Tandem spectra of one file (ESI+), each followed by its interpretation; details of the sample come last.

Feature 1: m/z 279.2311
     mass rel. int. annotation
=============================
 279.2303        40 precursor
 219.0651        34
 149.0229        22
 137.1321        16 C10H17+ (loss of C8H14O2)
 123.1165        34 C9H15+ (loss of C9H16O2)
 109.1009        56 C8H13+ (loss of C10H18O2)
  95.0853        90 C7H11+ (loss of C11H20O2)
  81.0697       100 C6H9+ (loss of C12H22O2)
  69.0698        15   C5H9+
  67.0542        70   C5H7+
Annotation: Ion formula C18H31O2+; adduct and structure open. Eluted at 7.9 min.

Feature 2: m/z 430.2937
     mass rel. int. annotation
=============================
 430.2938        12 precursor
 413.2865        15
 412.2831        84 C26H38NO3+ (loss of H2O)
 394.2728        18 C26H36NO2+ (loss of 2 H2O)
 358.2365        13 C22H32NO3+ from *C1C=CC2CC(C)CC(C)C2C1C(=O)c1c(O)c(C(C)CC)n(C)c1O
 340.2259        11 C22H30NO2+ (loss of C4H10O2)
 214.1068       100 C10H16NO4+
 182.1170        26 C10H16NO2+
 170.1170        30 C9H16NO2+ from *c1c(O)c(C(C)CC)n(C)c1O
 161.1320        10 C12H17+
Annotation: C26H39NO4, [M+H]+, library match (level 2). SMILES CCC(C)c1c(O)c(C(=O)C2C3C(C)CC(C)CC3C=CC2C2(C)OC2C)c(O)n1C. Eluted at 8.0 min.

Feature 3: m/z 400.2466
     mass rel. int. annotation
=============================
 400.2455        36 precursor
 382.2350        18
 201.1631       100 C15H21+ (loss of C9H13NO4)
 196.0963        41 C10H14NO3+
 178.0856        17 C10H12NO2+
 159.1162        15 C12H15+
 145.1007        32 C11H13+
 107.0852        22  C8H11+
 105.0695        24   C8H9+
  84.0441        17 C4H6NO+
Annotation: [M+H]+ of C24H33NO4. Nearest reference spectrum Altersetin, CC=CC=CC1C=CC2CC(C)CCC2C1(C)C(O)=C1C(=O)C(C(C)O)N=C1O; the fit is partial, so an isomer is as likely. The spectrum does not separate it from CC=CC=CC1C=CC2CC(C)CCC2C1(C)C(=O)c1c(O)[nH]c(C(C)O)c1O. Eluted at 8.0 min.

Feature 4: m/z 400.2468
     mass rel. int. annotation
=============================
 400.2445        37 precursor
 382.2345        18
 201.1632       100 C15H21+ (loss of C9H13NO4)
 196.0963        38 C10H14NO3+
 178.0857        16 C10H12NO2+
 159.1163        13 C12H15+
 145.1008        31 C11H13+
 107.0852        19  C8H11+
 105.0696        24   C8H9+
  84.0442        15 C4H6NO+
Annotation: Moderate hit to Altersetin, C1CC(C)CC2C=CC(C=CC=CC)C(C)(C(O)=C3C(=O)C(C(C)O)N=C3O)C12; C24H33NO4 as [M+H]+. The formula is firmer than the structure. The isomer CC=CC=CC1C=CC2CC(C)CCC2C1(C)C(=O)c1c(O)[nH]c(C(C)O)c1O fits about as well. Belongs to Pyrrolines. Eluted at 8.1 min.

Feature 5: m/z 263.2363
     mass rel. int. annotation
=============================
 263.2361       100 precursor
 245.2256        44 C18H29+ (loss of H2O)
 149.1320        14 C11H17+ (loss of C7H14O)
 133.1008        16 C10H13+ (loss of C8H18O)
 123.1164        22 C9H15+ (loss of C9H16O)
 121.1008        17 C9H13+ (loss of C9H18O)
 109.1009        41 C8H13+ (loss of C10H18O)
  95.0852        60 C7H11+ (loss of C11H20O)
  81.0697        58 C6H9+ (loss of C12H22O)
  67.0542        34 C5H7+ (loss of C13H24O)
Annotation: Ion formula C18H31O+; adduct and structure open. Likely class: Fatty Acyls. Eluted at 8.1 min.

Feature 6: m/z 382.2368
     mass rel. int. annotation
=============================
 382.2363       100 precursor
 338.2104        15 C22H28NO2+ (loss of C2H4O)
 314.1741        20 C19H24NO3+ (loss of C5H8)
 302.1741        13 C18H24NO3+ (loss of C6H8)
 296.1638        11 C19H22NO2+ (loss of C5H10O)
 270.1481        10 C17H20NO2+ (loss of C7H12O)
 239.1788        15 C18H23+ (loss of C6H9NO3)
  98.0234        10 C4H4NO2+
  81.0697        12   C6H9+
  62.0601        12 C2H8NO+
Annotation: Ion formula C24H32NO3+; adduct and structure open. Eluted at 7.8 min.

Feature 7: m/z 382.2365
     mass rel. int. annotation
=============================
 382.2358       100 precursor
 338.2103        17 C22H28NO2+ (loss of C2H4O)
 314.1740        23 C19H24NO3+ (loss of C5H8)
 302.1739        14 C18H24NO3+ (loss of C6H8)
 239.1786        20 C18H23+ (loss of C6H9NO3)
 199.1476        12 C15H19+ (loss of C9H13NO3)
 145.1008        11 C11H13+
  83.0853        13  C6H11+
  81.0697        17   C6H9+
  69.0698        46   C5H9+
Annotation: Ion formula C24H32NO3+; adduct and structure open. Eluted at 8.1 min.

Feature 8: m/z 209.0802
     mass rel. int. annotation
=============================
 209.0802        27 precursor
 191.0697        17 C11H11O3+ (loss of H2O)
 167.0698        60 C9H11O3+ (loss of C2H2O)
 154.0494        11
 151.0386       100 C8H7O3+ (loss of C3H6O)
 149.0593        18 C9H9O2+ (loss of C2H4O2)
 125.0594         8 C7H9O2+ (loss of C4H4O2)
 120.0805         6
  85.0282         9 C4H5O2+ (loss of C7H8O2)
  84.9595         7
Annotation: Ion formula C11H13O4+; adduct and structure open. Eluted at 8.0 min.

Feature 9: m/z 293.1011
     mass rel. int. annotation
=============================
 293.1009         4 precursor
 275.0906        30 C15H15O5+ (loss of H2O)
 258.0835         9
 257.0800       100 C15H13O4+ (loss of 2 H2O)
 239.0694         8 C15H11O3+ (loss of 3 H2O)
 231.1009         4 C14H15O3+ (loss of CH2O3)
 229.0853        26 C14H13O3+ (loss of CH2O2 + H2O)
 213.0904         5 C14H13O2+ (loss of CH4O4)
 211.0747         4 C14H11O2+ (loss of CH6O4)
 201.0905         7 C13H13O2+ (loss of C2H4O4)
Annotation: C15H16O6, seen as [M+H]+. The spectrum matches Altenuene, COc1cc(O)c2c(c1)C1=CC(O)C(O)CC1(C)OC2=O (MSI level 2). Eluted at 7.8 min.

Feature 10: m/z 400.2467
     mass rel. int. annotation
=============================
 400.2463        36 precursor
 382.2360        18 C24H32NO3+ (loss of H2O)
 201.1632       100 C15H21+ (loss of C9H13NO4)
 196.0963        42 C10H14NO3+
 178.0858        18 C10H12NO2+
 159.1163        14 C12H15+
 145.1008        33 C11H13+
 107.0852        21  C8H11+
 105.0696        24   C8H9+
  84.0442        16 C4H6NO+
Annotation: C24H33NO4, seen as [M+H]+. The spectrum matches Altersetin, CC=CC=CC1C=CC2CC(C)CCC2C1(C)C(O)=C1C(=O)C(C(C)O)N=C1O (MSI level 2). Alternative with the same formula: CC=CC=CC1C=CC2CC(C)CCC2C1(C)C(=O)c1c(O)[nH]c(C(C)O)c1O. Eluted at 7.8 min.

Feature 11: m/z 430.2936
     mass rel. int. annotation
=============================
 430.2938        11 precursor
 413.2865        13
 412.2832        81 C26H38NO3+ (loss of H2O)
 394.2727        17 C26H36NO2+ (loss of 2 H2O)
 358.2365        12 C22H32NO3+ from *C1C=CC2CC(C)CC(C)C2C1C(=O)c1c(O)c(C(C)CC)n(C)c1O
 340.2260        12 C22H30NO2+ (loss of C4H10O2)
 214.1068       100 C10H16NO4+
 182.1171        27 C10H16NO2+
 170.1170        30 C9H16NO2+ from *c1c(O)c(C(C)CC)n(C)c1O
 161.1320        11 C12H17+
Annotation: C26H39NO4, [M+H]+, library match (level 2). SMILES CCC(C)c1c(O)c(C(=O)C2C3C(C)CC(C)CC3C=CC2C2(C)OC2C)c(O)n1C. Eluted at 7.7 min.

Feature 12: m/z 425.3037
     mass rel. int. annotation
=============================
 425.3040       100 precursor
 407.2932        58 C28H39O2+ (loss of H2O)
 301.1788        18 C19H25O3+ (loss of C9H16)
 231.1373        31 C15H19O2+ (loss of C13H22O)
 189.0906        42 C12H13O2+
  95.0853        16  C7H11+
  83.0853        32  C6H11+
  81.0697        16   C6H9+
  69.0698        84   C5H9+
  57.0700        15   C4H9+
Annotation: Ion formula C28H41O3+; adduct and structure open. Eluted at 8.0 min.

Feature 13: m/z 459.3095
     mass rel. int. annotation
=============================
 179.0699        18 C10H11O3+
 161.1322        21 C12H17+
 133.0645        19  C9H9O+
 123.0437        35 C7H7O2+
 105.0696        25   C8H9+
  95.0853        28  C7H11+
  95.0489       100  C6H7O+
  81.0697        33   C6H9+
  69.0698        30   C5H9+
  67.0542        22   C5H7+
Annotation: Best ion formula, uncertain: C28H43O5+. Eluted at 7.8 min.

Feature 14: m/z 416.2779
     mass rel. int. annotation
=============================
 416.2780        13 precursor
 399.2709        19
 398.2674       100 C25H36NO3+ (loss of H2O)
 380.2570        21 C25H34NO2+ (loss of 2 H2O)
 344.2207        15 C21H30NO3+ (loss of C4H8O)
 326.2102        13 C21H28NO2+ (loss of C4H10O2)
 214.1066        14 C10H16NO4+
 200.0911        91 C9H14NO4+
 168.1013        25 C9H14NO2+
 156.1014        27 C8H14NO2+
Annotation: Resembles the [M+H]+ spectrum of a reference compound (CCC(C)c1c(O)c(C(=O)C2C3C(C)CC(C)CC3C=CC2C2(C)OC2C)c(O)n1C, m/z 430.2952); the precursor differs by -CH2. That gives C25H37NO4 ([M+H]+). Likely change: one CH2 fewer (demethylated form or lower homolog). Treat the relationship as a lead only. Eluted at 8.1 min.

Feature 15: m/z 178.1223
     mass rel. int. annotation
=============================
 178.1221       100 precursor
 161.0593        16
 160.0753         6
 160.0388         6
 150.0908         7 C9H12NO+ (loss of C2H4)
 137.0595         5
 133.0645        11 C9H9O+ (loss of C2H7N)
 119.0489        40 C8H7O+ (loss of C3H9N)
  91.0540        10 C7H7+ (loss of C4H9NO)
  58.0653        19 C3H8N+ (loss of C8H8O)
Annotation: Ion formula C11H16NO+; adduct and structure open. Eluted at 7.8 min.
Structure candidates for C11H16NO [M]+, most likely first: (2-formylphenyl)methyl-trimethylazanium, C[N+](C)(C)Cc1ccccc1C=O, p=0.25; trimethyl(phenacyl)azanium, C[N+](C)(C)CC(=O)c1ccccc1, p=0.04; (3-formylphenyl)methyl-trimethylazanium, C[N+](C)(C)Cc1cccc(C=O)c1, p=0.03; none of these, p=0.68

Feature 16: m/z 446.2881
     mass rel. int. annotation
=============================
 261.1841        19 C17H25O2+ (loss of C9H15NO3)
 243.1736        25 C17H23O+
 215.1788        11 C16H23+
 214.1067        17 C10H16NO4+
 189.1268        19 C13H17O+
 186.1120        15 C9H16NO3+
 161.1320       100 C12H17+
 119.0852        18  C9H11+
 105.0696        33   C8H9+
  91.0539        16   C7H7+
Annotation: Ion formula C26H40NO5+; adduct and structure open. Eluted at 7.7 min.

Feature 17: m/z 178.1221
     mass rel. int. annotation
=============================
 178.1221       100 precursor
 161.0592        16
 160.0751         6
 160.0388         5
 150.0907         8 C9H12NO+ (loss of C2H4)
 133.0645         9 C9H9O+ (loss of C2H7N)
 119.0488        40 C8H7O+ (loss of C3H9N)
  95.0489         5 C6H7O+ (loss of C5H9N)
  91.0540        10 C7H7+ (loss of C4H9NO)
  58.0652        17 C3H8N+ (loss of C8H8O)
Annotation: Ion formula C11H16NO+; adduct and structure open. Eluted at 7.6 min.
Structure candidates for C11H16NO [M]+, most likely first: (2-formylphenyl)methyl-trimethylazanium, C[N+](C)(C)Cc1ccccc1C=O, p=0.25; trimethyl(phenacyl)azanium, C[N+](C)(C)CC(=O)c1ccccc1, p=0.04; (3-formylphenyl)methyl-trimethylazanium, C[N+](C)(C)Cc1cccc(C=O)c1, p=0.03; none of these, p=0.68

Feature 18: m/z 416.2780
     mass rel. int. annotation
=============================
 416.2780        12 precursor
 399.2707        16
 398.2674        92 C25H36NO3+ (loss of H2O)
 380.2569        19 C25H34NO2+ (loss of 2 H2O)
 344.2206        14 C21H30NO3+ (loss of C4H8O)
 326.2101        13 C21H28NO2+ (loss of C4H10O2)
 200.0911       100 C9H14NO4+
 168.1013        27 C9H14NO2+
 161.1319        11 C12H17+
 156.1014        28 C8H14NO2+
Annotation: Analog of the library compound (CCC(C)c1c(O)c(C(=O)C2C3C(C)CC(C)CC3C=CC2C2(C)OC2C)c(O)n1C); mass difference -14.0157, -CH2. Ion C25H38NO4+, neutral C25H37NO4. Suggests one CH2 fewer (demethylated form or lower homolog). Eluted at 8.0 min.

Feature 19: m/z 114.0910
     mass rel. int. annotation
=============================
 114.0910       100 precursor
  97.0645         2 C6H9O+ (loss of NH3)
  96.0805         4 C6H10N+ (loss of H2O)
  79.0540         4 C6H7+ (loss of H2O + NH3)
  72.0806         4 C4H10N+ (loss of C2H2O)
  70.0367         2
  69.0698         6 C5H9+ (loss of CH3NO)
  69.0334        15 C4H5O+ (loss of C2H7N)
  68.0494         1 C4H6N+ (loss of C2H6O)
  67.0290         2
Annotation: Ion formula C6H12NO+; adduct and structure open. Eluted at 7.9 min.

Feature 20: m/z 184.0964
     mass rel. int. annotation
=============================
 184.0959       100 precursor
 167.1061        20
 167.0698        24 C9H11O3+ (loss of NH3)
 166.0852        12 C9H12NO2+ (loss of H2O)
 139.0750        42 C8H11O2+ (loss of CH3NO)
 125.0593        34 C7H9O2+ (loss of C2H5NO)
 123.1164        10
 121.1008        32
  81.0697        34 C6H9+ (loss of C3H5NO3)
  67.0542         9 C5H7+ (loss of C4H7NO3)
Annotation: Ion formula C9H14NO3+; adduct and structure open. Eluted at 7.7 min.
Structure candidates for C9H13NO3 [M+H]+, most likely first: 3-Aipta, CC(=O)C1=C(O)C(C(C)C)NC1=O, p=0.18; none of these, p=0.82

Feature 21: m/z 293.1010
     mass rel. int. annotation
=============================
 293.1009         4 precursor
 275.0906        34 C15H15O5+ (loss of H2O)
 258.0834         9
 257.0800       100 C15H13O4+ (loss of 2 H2O)
 239.0694         6 C15H11O3+ (loss of 3 H2O)
 231.1008         5 C14H15O3+ (loss of CH2O3)
 229.0852        25 C14H13O3+ (loss of CH2O2 + H2O)
 213.0903         5 C14H13O2+ (loss of CH4O4)
 211.0747         5 C14H11O2+ (loss of CH6O4)
 201.0905         8 C13H13O2+ (loss of C2H4O4)
Annotation: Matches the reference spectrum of Altenuene. Formula C15H16O6, ion [M+H]+, structure C1=C2c3cc(OC)cc(O)c3C(=O)OC2(C)CC(O)C1O. Belongs to Organoheterocyclic compounds / Benzopyrans. Eluted at 8.0 min.

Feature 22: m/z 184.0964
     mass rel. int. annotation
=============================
 184.0960       100 precursor
 167.1062        20
 167.0699        25 C9H11O3+ (loss of NH3)
 166.0853        11 C9H12NO2+ (loss of H2O)
 139.0751        43 C8H11O2+ (loss of CH3NO)
 125.0594        35 C7H9O2+ (loss of C2H5NO)
 123.1165        11
 121.1009        33
  81.0697        36 C6H9+ (loss of C3H5NO3)
  67.0542        11 C5H7+ (loss of C4H7NO3)
Annotation: Ion formula C9H14NO3+; adduct and structure open. Eluted at 7.8 min.
Structure candidates for C9H13NO3 [M+H]+, most likely first: 3-Aipta, CC(=O)C1=C(O)C(C(C)C)NC1=O, p=0.18; none of these, p=0.82

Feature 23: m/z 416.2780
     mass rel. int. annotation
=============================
 399.2707        16
 398.2674       100 C25H36NO3+ (loss of H2O)
 380.2571        20 C25H34NO2+ (loss of 2 H2O)
 344.2206        14 C21H30NO3+ (loss of C4H8O)
 326.2104        14 C21H28NO2+ (loss of C4H10O2)
 214.1067        12 C10H16NO4+
 200.0911        92 C9H14NO4+
 168.1013        27 C9H14NO2+
 161.1319        13 C12H17+
 156.1014        31 C8H14NO2+
Annotation: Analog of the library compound (CCC(C)c1c(O)c(C(=O)C2C3C(C)CC(C)CC3C=CC2C2(C)OC2C)c(O)n1C); mass difference -14.0157, -CH2. Formula C25H37NO4, [M+H]+. Probably one CH2 fewer (demethylated form or lower homolog); the site is not known. Eluted at 7.6 min.

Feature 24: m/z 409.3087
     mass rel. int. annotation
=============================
 409.3089        80 precursor
 391.2982         4 C28H39O+ (loss of H2O)
 269.1891        26 C19H25O+ (loss of C9H16O)
 211.1475        19 C16H19+ (loss of C12H22O2)
 123.1164        10  C9H15+
  95.0852         6  C7H11+
  83.0852         5  C6H11+
  81.0697         5   C6H9+
  71.0490       100  C4H7O+
  69.0698        11   C5H9+
Annotation: Ion formula C28H41O2+; adduct and structure open. Eluted at 8.2 min.

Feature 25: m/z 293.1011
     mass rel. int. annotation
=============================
 275.0905        30 C15H15O5+ (loss of H2O)
 258.0834         8
 257.0800       100 C15H13O4+ (loss of 2 H2O)
 239.0694         7 C15H11O3+ (loss of 3 H2O)
 231.1006         5 C14H15O3+ (loss of CH2O3)
 229.0852        26 C14H13O3+ (loss of CH2O2 + H2O)
 213.0903         5 C14H13O2+ (loss of CH4O4)
 211.0746         5 C14H11O2+ (loss of CH6O4)
 201.0904         8 C13H13O2+ (loss of C2H4O4)
 197.0592         4 C13H9O2+ (loss of C2H8O4)
Annotation: Level 2: Altenuene | C15H16O6 | [M+H]+ | COc1cc(O)c2c(c1)C1=CC(O)C(O)CC1(C)OC2=O. Eluted at 7.6 min.

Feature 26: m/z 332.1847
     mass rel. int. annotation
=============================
 332.1846       100 precursor
 314.1745        18 C19H24NO3+ (loss of H2O)
 304.1897        55 C18H26NO3+ (loss of CO)
 188.0549        85
 170.0443        30 C7H8NO4+ (loss of C12H18)
 163.1476        93 C12H19+ (loss of C7H7NO4)
 152.0338        44 C7H6NO3+ (loss of C12H20O)
 147.1164        17 C11H15+ (loss of C8H11NO4)
 107.0853        17  C8H11+
 102.0547        23 C4H8NO2+
Annotation: Ion formula C19H26NO4+; adduct and structure open. Eluted at 8.1 min.

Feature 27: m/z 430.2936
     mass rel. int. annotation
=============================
 430.2935         9 precursor
 413.2863        14
 412.2830        71 C26H38NO3+ (loss of H2O)
 394.2727        14 C26H36NO2+ (loss of 2 H2O)
 358.2363        11 C22H32NO3+ from *C1C=CC2CC(C)CC(C)C2C1C(=O)c1c(O)c(C(C)CC)n(C)c1O
 340.2259        11 C22H30NO2+ (loss of C4H10O2)
 214.1067       100 C10H16NO4+
 182.1170        25 C10H16NO2+
 170.1170        27 C9H16NO2+ from *c1c(O)c(C(C)CC)n(C)c1O
 161.1320        11 C12H17+
Annotation: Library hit: CCC(C)c1c(O)c(C(=O)C2C3C(C)CC(C)CC3C=CC2C2(C)OC2C)c(O)n1C; C26H39NO4; [M+H]+. Eluted at 7.9 min.

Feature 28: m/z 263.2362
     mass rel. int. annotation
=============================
 263.2362       100 precursor
 245.2256        37 C18H29+ (loss of H2O)
 123.1165        29 C9H15+ (loss of C9H16O)
 121.1008        20 C9H13+ (loss of C9H18O)
 109.1009        54 C8H13+ (loss of C10H18O)
  95.0853        82 C7H11+ (loss of C11H20O)
  93.0696        16 C7H9+ (loss of C11H22O)
  83.0853        15 C6H11+ (loss of C12H20O)
  81.0697        81 C6H9+ (loss of C12H22O)
  67.0542        51 C5H7+ (loss of C13H24O)
Annotation: Ion formula C18H31O+; adduct and structure open. Likely class: Fatty Acyls. Eluted at 7.7 min.

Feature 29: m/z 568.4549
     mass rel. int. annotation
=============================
 568.4551        55 precursor
 369.3541        14
 368.3509       100 C23H46NO2+
 312.2968         5
 311.2933        49 C20H39O2+
 123.1164        42  C9H15+
 102.0911        35 C5H12NO+
  84.0805         7 C5H10N+
  81.0697        14   C6H9+
  62.0601         5 C2H8NO+
Annotation: Ion formula C33H62NO6+; adduct and structure open. Likely class: Fatty Acyls. Eluted at 8.1 min.

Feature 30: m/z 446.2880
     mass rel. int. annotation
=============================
 428.2773        28 C26H38NO4+ (loss of H2O)
 285.1844        13 C19H25O2+ (loss of C7H15NO3)
 214.1067        36 C10H16NO4+
 168.1014        22 C9H14NO2+
 161.1319        45 C12H17+
 125.1321        19  C9H17+
 105.0695        15   C8H9+
  83.0852        31  C6H11+
  69.0698       100   C5H9+
  57.0700        20   C4H9+
Annotation: Ion formula C26H40NO5+; adduct and structure open. Eluted at 8.2 min.

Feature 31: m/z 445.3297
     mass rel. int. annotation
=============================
 428.2776        21
 427.3211        38
 427.0528        17
 409.3116        18
 214.1067        72
 161.1320        40 C12H17+
 125.1321        20  C9H17+
  83.0853        29  C6H11+
  69.0698       100   C5H9+
  57.0700        21   C4H9+
Annotation: Ion formula C28H45O4+; adduct and structure open. Eluted at 7.9 min.
Structure candidates for C28H44O4 [M+H]+, most likely first: 3beta,5alpha,9alpha-trihydroxyergosta-7,22-dien-6-one, CC(C)C(C)C=CC(C)C1CCC2C3=CC(=O)C4(O)CC(O)CCC4(C)C3(O)CCC21C, p=0.11; CC(C)C(C)C=CC(C)C1CCC2C1(C)CCC1C23OOC2(C=C3O)CC(O)CCC12C, p=0.03; none of these, p=0.86

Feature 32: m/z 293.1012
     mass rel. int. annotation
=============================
 293.1015         5 precursor
 275.0906        36 C15H15O5+ (loss of H2O)
 258.0835         8
 257.0800       100 C15H13O4+ (loss of 2 H2O)
 239.0693         5 C15H11O3+ (loss of 3 H2O)
 231.1007         5 C14H15O3+ (loss of CH2O3)
 229.0852        23 C14H13O3+ (loss of CH2O2 + H2O)
 213.0904         5 C14H13O2+ (loss of CH4O4)
 211.0747         3
 201.0904         7
Annotation: [M+H]+, C15H16O6, COc1cc(O)c2c(c1)C1=CC(O)C(O)CC1(C)OC2=O, Altenuene [level 2]. (Organoheterocyclic compounds / Benzopyrans). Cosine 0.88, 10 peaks. Eluted at 8.1 min.

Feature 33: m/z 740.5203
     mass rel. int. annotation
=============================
 600.5047        23
 599.5017       100 C39H67O4+ (loss of C2H8NO4P)
 337.2724        14 C21H37O3+
 306.2783        41 C20H36NO+
 109.1010        24  C8H13+
  95.0853        48  C7H11+
  93.0697        17   C7H9+
  81.0697        60   C6H9+
  69.0698        16   C5H9+
  67.0542        46   C5H7+
Annotation: Lipid: PE 36:4 (C41H74NO8P, [M+H]+). Eluted at 8.0 min.

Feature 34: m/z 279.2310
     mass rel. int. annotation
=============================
 279.2309        45 precursor
 263.2363        19
 137.1321        19 C10H17+ (loss of C8H14O2)
 123.1165        43 C9H15+ (loss of C9H16O2)
 109.1009        68 C8H13+ (loss of C10H18O2)
  95.0853        97 C7H11+ (loss of C11H20O2)
  83.0853        15 C6H11+ (loss of C12H20O2)
  81.0697       100 C6H9+ (loss of C12H22O2)
  69.0698        16   C5H9+
  67.0542        69   C5H7+
Annotation: Ion formula C18H31O2+; adduct and structure open. Likely class: Fatty Acyls. Eluted at 7.7 min.

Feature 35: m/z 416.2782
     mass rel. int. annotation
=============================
 416.2790        13 precursor
 399.2708        17
 398.2675       100 C25H36NO3+ (loss of H2O)
 380.2569        19 C25H34NO2+ (loss of 2 H2O)
 344.2207        14 C21H30NO3+ (loss of C4H8O)
 326.2101        13 C21H28NO2+ (loss of C4H10O2)
 200.0911        88 C9H14NO4+
 168.1013        25 C9H14NO2+
 161.1319        13 C12H17+
 156.1014        29 C8H14NO2+
Annotation: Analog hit: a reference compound | CCC(C)c1c(O)c(C(=O)C2C3C(C)CC(C)CC3C=CC2C2(C)OC2C)c(O)n1C | [M+H]+ | delta -14.0157 | -CH2. Ion C25H38NO4+, neutral C25H37NO4. Reads as one CH2 fewer (demethylated form or lower homolog). Eluted at 7.8 min.

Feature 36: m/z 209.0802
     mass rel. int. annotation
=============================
 209.0801        28 precursor
 191.0697        18 C11H11O3+ (loss of H2O)
 167.0698        66 C9H11O3+ (loss of C2H2O)
 154.0494        12
 151.0385       100 C8H7O3+ (loss of C3H6O)
 149.0593        17 C9H9O2+ (loss of C2H4O2)
 125.0593         8 C7H9O2+ (loss of C4H4O2)
 120.0804         7
  85.0282         9 C4H5O2+ (loss of C7H8O2)
  84.9594        14
Annotation: Ion formula C11H13O4+; adduct and structure open. Eluted at 7.8 min.

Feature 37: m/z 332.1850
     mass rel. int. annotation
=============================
 332.1844       100 precursor
 314.1740        19 C19H24NO3+ (loss of H2O)
 304.1895        53 C18H26NO3+ (loss of CO)
 188.0547        78
 170.0441        27 C7H8NO4+ (loss of C12H18)
 163.1475        88 C12H19+ (loss of C7H7NO4)
 152.0337        36 C7H6NO3+ (loss of C12H20O)
 147.1163        15 C11H15+ (loss of C8H11NO4)
 107.0852        16  C8H11+
 102.0546        19 C4H8NO2+
Annotation: Ion formula C19H26NO4+; adduct and structure open. Eluted at 7.6 min.

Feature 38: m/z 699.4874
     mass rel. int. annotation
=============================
 682.4601         7 C36H64N3O9+ (loss of NH3)
 555.3616         5 C29H51N2O8+ (loss of C7H16N2O)
 455.3102         4 C24H43N2O6+
 328.2107        14 C17H30NO5+
 228.1587        47 C12H22NO3+
 211.1516         6
 210.1482       100 C12H20NO2+
 200.1640        20 C11H22NO2+
 100.1118        39 C6H14N+
Annotation: Putatively Enniatin A (C36H63N3O9, [M+NH4]+): CCC(C)C1C(=O)OC(C(C)C)C(=O)N(C)C(C(C)CC)C(=O)OC(C(C)C)C(=O)N(C)C(C(C)CC)C(=O)OC(C(C)C)C(=O)N1C Stereochemistry is not determined. Class: Peptidomimetics. Eluted at 8.0 min.

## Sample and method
Organism: Alternaria
Acquired on: Q Exactive
Sample: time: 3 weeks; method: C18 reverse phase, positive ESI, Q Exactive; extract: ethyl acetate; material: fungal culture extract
Title: Chemical and Genetic Fungal Diversity
MassIVE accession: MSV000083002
